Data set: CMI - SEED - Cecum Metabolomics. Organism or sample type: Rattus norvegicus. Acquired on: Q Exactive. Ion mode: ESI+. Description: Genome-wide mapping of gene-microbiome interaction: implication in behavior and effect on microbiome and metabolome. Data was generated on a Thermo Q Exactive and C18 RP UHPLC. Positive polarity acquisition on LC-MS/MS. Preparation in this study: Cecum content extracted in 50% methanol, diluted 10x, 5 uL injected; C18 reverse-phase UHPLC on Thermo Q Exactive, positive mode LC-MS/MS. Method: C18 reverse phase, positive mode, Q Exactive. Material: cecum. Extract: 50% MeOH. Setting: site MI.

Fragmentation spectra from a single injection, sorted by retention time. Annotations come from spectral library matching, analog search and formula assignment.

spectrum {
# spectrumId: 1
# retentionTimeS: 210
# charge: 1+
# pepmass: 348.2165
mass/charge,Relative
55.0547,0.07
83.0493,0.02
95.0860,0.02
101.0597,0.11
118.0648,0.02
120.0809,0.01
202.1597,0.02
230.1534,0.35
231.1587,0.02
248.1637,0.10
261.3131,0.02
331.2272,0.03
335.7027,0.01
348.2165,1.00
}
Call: Tentative composition C20H30NO4+.
Peak assignments: 348.2165 precursor | 248.1637 C15H22NO2+ (C5H8O2 lost) | 230.1534 C15H20NO+ (C5H10O3 lost) | 120.0809 C8H10N+ | 118.0648 C8H8N+ | 101.0597 C5H9O2+ | 95.0860 C7H11+ | 83.0493 C5H7O+ | 55.0547 C4H7+

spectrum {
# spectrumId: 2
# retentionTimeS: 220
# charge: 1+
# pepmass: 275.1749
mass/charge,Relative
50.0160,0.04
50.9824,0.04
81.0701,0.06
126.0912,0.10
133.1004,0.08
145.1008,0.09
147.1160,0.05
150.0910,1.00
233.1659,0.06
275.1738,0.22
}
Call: Tentative composition C16H23N2O2+.
Peak assignments: 275.1738 precursor | 150.0910 C9H12NO+ (C7H11NO lost) | 147.1160 C11H15+ (C5H8N2O2 lost) | 145.1008 C11H13+ (C5H10N2O2 lost) | 133.1004 C10H13+ (C6H10N2O2 lost) | 126.0912 C7H12NO+ (C9H11NO lost) | 81.0701 C6H9+ (C10H14N2O2 lost)

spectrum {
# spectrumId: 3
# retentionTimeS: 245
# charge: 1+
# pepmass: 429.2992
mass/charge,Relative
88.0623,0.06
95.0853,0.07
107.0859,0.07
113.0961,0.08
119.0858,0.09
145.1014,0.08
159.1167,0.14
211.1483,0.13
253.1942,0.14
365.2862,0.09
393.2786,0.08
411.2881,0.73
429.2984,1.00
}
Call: Likely formula C27H40O4 ([M+H]+, ion C27H41O4+).
Peak assignments: 429.2984 precursor | 411.2881 C27H39O3+ (H2O lost) | 393.2786 C27H37O2+ (2 H2O lost) | 253.1942 C19H25+ (C8H16O4 lost) | 211.1483 C16H19+ | 159.1167 C12H15+ | 145.1014 C11H13+ | 119.0858 C9H11+ | 113.0961 C7H13O+ | 107.0859 C8H11+ | 95.0853 C7H11+
Structure candidates for C27H40O4 [M+H]+, most likely first: 17% 17(20)-Dehydrocryptogenin, CC(C(=O)CCC(C)CO)=C1C(=O)CC2C3CC=C4CC(O)CCC4(C)C3CCC12C | 83% other

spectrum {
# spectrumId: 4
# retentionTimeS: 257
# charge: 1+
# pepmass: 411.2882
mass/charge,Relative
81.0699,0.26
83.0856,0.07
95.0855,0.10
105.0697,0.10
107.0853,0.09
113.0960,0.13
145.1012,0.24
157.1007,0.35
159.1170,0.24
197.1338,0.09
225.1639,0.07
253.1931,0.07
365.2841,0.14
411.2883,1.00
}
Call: Composition C27H39O3+; not identified further. Class: Steroids and steroid derivatives.
Peak assignments: 411.2883 precursor | 365.2841 C26H37O+ (CH2O2 lost) | 225.1639 C17H21+ (C10H18O3 lost) | 159.1170 C12H15+ | 157.1007 C12H13+ | 145.1012 C11H13+ | 113.0960 C7H13O+ | 107.0853 C8H11+ | 105.0697 C8H9+ | 95.0855 C7H11+ | 83.0856 C6H11+ | 81.0699 C6H9+

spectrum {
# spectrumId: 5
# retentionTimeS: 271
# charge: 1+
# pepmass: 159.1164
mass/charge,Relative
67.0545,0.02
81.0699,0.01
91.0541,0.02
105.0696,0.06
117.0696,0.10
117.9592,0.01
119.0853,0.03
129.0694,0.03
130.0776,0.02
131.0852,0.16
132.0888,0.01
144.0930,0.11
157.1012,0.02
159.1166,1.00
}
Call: Composition C12H15+; not identified further.
Peak assignments: 159.1166 precursor | 144.0930 C11H12+• | 131.0852 C10H11+ (C2H4 lost) | 130.0776 C10H10+• | 129.0694 C10H9+ (C2H6 lost) | 119.0853 C9H11+ (C3H4 lost) | 117.0696 C9H9+ (C3H6 lost) | 105.0696 C8H9+ (C4H6 lost) | 91.0541 C7H7+ (C5H8 lost) | 81.0699 C6H9+ (C6H6 lost) | 67.0545 C5H7+ (C7H8 lost)

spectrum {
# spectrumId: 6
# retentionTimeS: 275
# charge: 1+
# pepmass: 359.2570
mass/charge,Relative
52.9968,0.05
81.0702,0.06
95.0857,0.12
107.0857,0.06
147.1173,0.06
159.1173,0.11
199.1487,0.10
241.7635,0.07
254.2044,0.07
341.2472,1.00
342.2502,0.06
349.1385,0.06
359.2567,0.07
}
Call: Composition C23H35O3+; not identified further.
Peak assignments: 359.2567 precursor | 341.2472 C23H33O2+ (H2O lost) | 199.1487 C15H19+ (C8H16O3 lost) | 159.1173 C12H15+ | 147.1173 C11H15+ | 107.0857 C8H11+ | 95.0857 C7H11+ | 81.0702 C6H9+

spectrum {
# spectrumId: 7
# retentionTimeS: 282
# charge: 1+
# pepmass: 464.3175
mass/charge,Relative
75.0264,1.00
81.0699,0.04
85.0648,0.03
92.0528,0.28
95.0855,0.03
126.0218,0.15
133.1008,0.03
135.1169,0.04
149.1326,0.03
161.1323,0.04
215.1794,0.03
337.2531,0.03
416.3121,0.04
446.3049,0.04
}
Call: Tentative composition C27H46NO3S+.
Peak assignments: 135.1169 C10H15+ | 126.0218 C2H8NO3S+ | 92.0528 C3H10NS+ | 75.0264 C3H7S+

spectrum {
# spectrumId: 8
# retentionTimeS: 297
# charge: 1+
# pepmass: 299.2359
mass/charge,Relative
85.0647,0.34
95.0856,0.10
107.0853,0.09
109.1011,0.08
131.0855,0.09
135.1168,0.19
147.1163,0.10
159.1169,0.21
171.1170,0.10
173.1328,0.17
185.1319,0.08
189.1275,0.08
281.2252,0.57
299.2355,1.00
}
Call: Putatively pregnenolone (C21H32O2, [M+H-H2O]+): CC(=O)C1CCC2C3CC=C4CC(O)CCC4(C)C3CCC12C.
Peak assignments: 299.2355 precursor | 281.2252 C21H29+ (H2O lost) | 189.1275 C13H17O+ (C8H14 lost) | 185.1319 C14H17+ (C7H14O lost) | 173.1328 C13H17+ (C8H14O lost) | 171.1170 C13H15+ (C8H16O lost) | 159.1169 C12H15+ (C9H16O lost) | 147.1163 C11H15+ (C10H16O lost) | 135.1168 C10H15+ (C11H16O lost) | 131.0855 C10H11+ (C11H20O lost) | 109.1011 C8H13+ (C13H18O lost) | 107.0853 C8H11+ (C13H20O lost) | 95.0856 C7H11+ | 85.0647 C5H9O+

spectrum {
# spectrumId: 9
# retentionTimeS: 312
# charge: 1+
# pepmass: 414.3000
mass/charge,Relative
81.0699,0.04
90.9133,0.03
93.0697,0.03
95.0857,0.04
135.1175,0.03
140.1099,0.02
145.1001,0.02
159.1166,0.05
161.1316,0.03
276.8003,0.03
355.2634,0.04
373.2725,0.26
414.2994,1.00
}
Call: Composition C26H40NO3+; not identified further.
Peak assignments: 414.2994 precursor | 373.2725 C24H37O3+ (C2H3N lost) | 355.2634 C24H35O2+ (C2H5NO lost) | 161.1316 C12H17+ | 159.1166 C12H15+ | 145.1001 C11H13+ | 135.1175 C10H15+ | 95.0857 C7H11+ | 93.0697 C7H9+ | 81.0699 C6H9+

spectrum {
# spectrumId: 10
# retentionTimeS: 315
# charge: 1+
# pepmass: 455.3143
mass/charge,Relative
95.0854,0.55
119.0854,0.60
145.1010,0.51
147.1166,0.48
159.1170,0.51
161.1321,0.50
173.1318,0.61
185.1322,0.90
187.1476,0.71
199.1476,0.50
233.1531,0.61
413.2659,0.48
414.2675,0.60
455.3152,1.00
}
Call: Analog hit: Asiatic Acid | CC1CCC2(C(=O)O)CCC3(C)C(=CCC4C5(C)CC(O)C(O)C(C)(CO)C5CCC43C)C2C1C | [M+H-H2O]+ | delta -16.0313 | -CH4. Ion formula C29H43O4+. The link is tentative.
Peak assignments: 455.3152 precursor | 199.1476 C15H19+ | 187.1476 C14H19+ | 185.1322 C14H17+ | 173.1318 C13H17+ | 161.1321 C12H17+ | 159.1170 C12H15+ | 147.1166 C11H15+ | 145.1010 C11H13+ | 119.0854 C9H11+ | 95.0854 C7H11+

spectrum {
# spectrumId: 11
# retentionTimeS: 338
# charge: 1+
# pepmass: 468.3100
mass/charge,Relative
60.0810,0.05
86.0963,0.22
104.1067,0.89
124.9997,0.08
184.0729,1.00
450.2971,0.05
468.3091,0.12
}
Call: Composition C22H47NO7P+; not identified further.
Peak assignments: 468.3091 precursor | 450.2971 C22H45NO6P+ (H2O lost) | 184.0729 C5H15NO4P+ | 124.9997 C2H6O4P+ | 104.1067 C5H14NO+ | 86.0963 C5H12N+ | 60.0810 C3H10N+

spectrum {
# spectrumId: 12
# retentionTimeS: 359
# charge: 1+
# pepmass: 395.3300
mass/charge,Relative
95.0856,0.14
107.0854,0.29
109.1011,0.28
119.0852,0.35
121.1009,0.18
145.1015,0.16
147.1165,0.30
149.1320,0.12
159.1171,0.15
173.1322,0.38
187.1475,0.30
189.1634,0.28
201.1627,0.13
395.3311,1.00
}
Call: Composition C28H43O+; not identified further.
Peak assignments: 395.3311 precursor | 201.1627 C15H21+ (C13H22O lost) | 189.1634 C14H21+ | 187.1475 C14H19+ | 173.1322 C13H17+ | 159.1171 C12H15+ | 149.1320 C11H17+ | 147.1165 C11H15+ | 145.1015 C11H13+ | 121.1009 C9H13+ | 119.0852 C9H11+ | 109.1011 C8H13+ | 107.0854 C8H11+ | 95.0856 C7H11+
